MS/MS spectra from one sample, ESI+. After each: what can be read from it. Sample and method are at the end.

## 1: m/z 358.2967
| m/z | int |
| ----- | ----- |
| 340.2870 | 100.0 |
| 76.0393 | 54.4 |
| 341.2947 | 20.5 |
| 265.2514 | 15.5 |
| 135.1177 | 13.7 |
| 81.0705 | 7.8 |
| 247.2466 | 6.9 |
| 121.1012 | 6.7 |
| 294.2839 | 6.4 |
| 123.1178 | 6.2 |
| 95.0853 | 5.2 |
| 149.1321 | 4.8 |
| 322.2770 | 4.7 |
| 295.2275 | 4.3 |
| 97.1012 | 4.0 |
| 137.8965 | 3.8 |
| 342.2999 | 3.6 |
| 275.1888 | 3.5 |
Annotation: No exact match. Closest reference: 2-(3-hydroxyheptadecanamido)acetic acid, CCCCCCCCCCCCCCC(O)CC(=O)NCC(=O)O ([M+H]+ 344.2795), shifted by +14.0157 (+CH2). Ion C20H40NO4+, neutral C20H39NO4. Treat the relationship as a lead only. Eluted at 343 s.
Assigned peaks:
- m/z 340.2870 C20H38NO3+ loss of H2O
- m/z 322.2770 C20H36NO2+ loss of 2 H2O
- m/z 265.2514 C18H33O+ loss of C2H7NO3
- m/z 149.1321 C11H17+
- m/z 135.1177 C10H15+
- m/z 123.1178 C9H15+
- m/z 121.1012 C9H13+
- m/z 97.1012 C7H13+
- m/z 95.0853 C7H11+
- m/z 81.0705 C6H9+
- m/z 76.0393 C2H6NO2+

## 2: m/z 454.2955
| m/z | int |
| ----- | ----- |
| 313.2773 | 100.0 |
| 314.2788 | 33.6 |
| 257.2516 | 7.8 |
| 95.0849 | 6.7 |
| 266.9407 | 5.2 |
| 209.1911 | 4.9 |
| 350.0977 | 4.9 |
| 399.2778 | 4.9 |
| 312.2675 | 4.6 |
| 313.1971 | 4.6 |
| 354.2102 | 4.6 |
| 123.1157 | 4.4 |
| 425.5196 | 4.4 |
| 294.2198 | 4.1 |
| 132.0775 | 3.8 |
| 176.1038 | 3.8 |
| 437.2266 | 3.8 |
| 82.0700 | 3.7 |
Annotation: Level 3: LPE 16:0 | C21H44NO7P | [M+H]+. Eluted at 344 s.
Assigned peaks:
- m/z 313.2773 C19H37O3+
- m/z 294.2198 C14H33NO3P+
- m/z 209.1911 C14H25O+
- m/z 123.1157 C9H15+
- m/z 95.0849 C7H11+

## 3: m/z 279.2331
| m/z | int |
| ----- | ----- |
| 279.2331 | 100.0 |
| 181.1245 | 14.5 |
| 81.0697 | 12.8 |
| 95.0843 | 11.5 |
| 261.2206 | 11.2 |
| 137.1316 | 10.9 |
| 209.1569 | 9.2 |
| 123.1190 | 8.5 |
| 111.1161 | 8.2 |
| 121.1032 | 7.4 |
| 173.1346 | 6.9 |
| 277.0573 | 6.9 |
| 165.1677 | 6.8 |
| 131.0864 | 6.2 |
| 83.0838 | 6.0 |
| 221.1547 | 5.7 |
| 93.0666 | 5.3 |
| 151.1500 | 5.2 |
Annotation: Composition C18H31O2+; not identified further. Estimated probability 1.00. Eluted at 346 s.
Assigned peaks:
- m/z 279.2331 C18H31O2+ precursor
- m/z 261.2206 C18H29O+ loss of H2O
- m/z 221.1547 C14H21O2+ loss of C4H10
- m/z 181.1245 C11H17O2+ loss of C7H14
- m/z 151.1500 C11H19+
- m/z 137.1316 C10H17+
- m/z 131.0864 C10H11+
- m/z 111.1161 C8H15+
- m/z 95.0843 C7H11+
- m/z 81.0697 C6H9+

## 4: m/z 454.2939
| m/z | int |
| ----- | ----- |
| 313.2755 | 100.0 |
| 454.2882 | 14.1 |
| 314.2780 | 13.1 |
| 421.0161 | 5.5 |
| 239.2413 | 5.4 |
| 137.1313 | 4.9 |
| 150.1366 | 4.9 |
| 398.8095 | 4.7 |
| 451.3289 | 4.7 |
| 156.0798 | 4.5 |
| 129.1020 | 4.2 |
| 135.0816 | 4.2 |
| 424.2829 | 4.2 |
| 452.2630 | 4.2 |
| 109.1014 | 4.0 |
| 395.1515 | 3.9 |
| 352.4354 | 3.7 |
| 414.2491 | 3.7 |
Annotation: Fragments are those of a lysophosphatidylethanolamine. Mass fits LPE 16:0, C21H44NO7P, as [M+H]+. The spectrum gives chain length, not branching or attachment site. Eluted at 346 s.
Assigned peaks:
- m/z 424.2829 C20H43NO6P+ loss of CH2O
- m/z 313.2755 C19H37O3+
- m/z 137.1313 C10H17+
- m/z 135.0816 C9H11O+

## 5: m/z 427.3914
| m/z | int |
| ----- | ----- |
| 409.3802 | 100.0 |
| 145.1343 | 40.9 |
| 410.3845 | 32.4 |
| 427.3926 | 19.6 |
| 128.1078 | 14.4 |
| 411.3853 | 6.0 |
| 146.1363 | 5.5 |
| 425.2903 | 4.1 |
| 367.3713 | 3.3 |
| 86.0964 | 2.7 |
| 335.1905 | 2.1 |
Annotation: C25H51N2O3+; most likely C25H50N2O3 as [M+H]+. No structure assigned. Estimated probability 0.95. Eluted at 349 s.
Assigned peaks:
- m/z 427.3926 C25H51N2O3+ precursor
- m/z 409.3802 C25H49N2O2+ loss of H2O
- m/z 145.1343 C7H17N2O+
- m/z 128.1078 C7H14NO+
Candidates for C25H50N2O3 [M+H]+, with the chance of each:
- CCCCCCC(O)CCCCCCCCCCC(=O)NCCCCCNC(C)=O (in silico): 13%
- none of these: 87%

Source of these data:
Organism or sample type: Homo sapiens
Instrument: impact
Sample: method: C18 reverse phase, ESI positive, Maxis Impact HD; time: day 2; material: feces; extract: ethanol-water (9:1); clinical group: healthy
Title: Malawi Legume Study
Tags: Stool, metabolomics
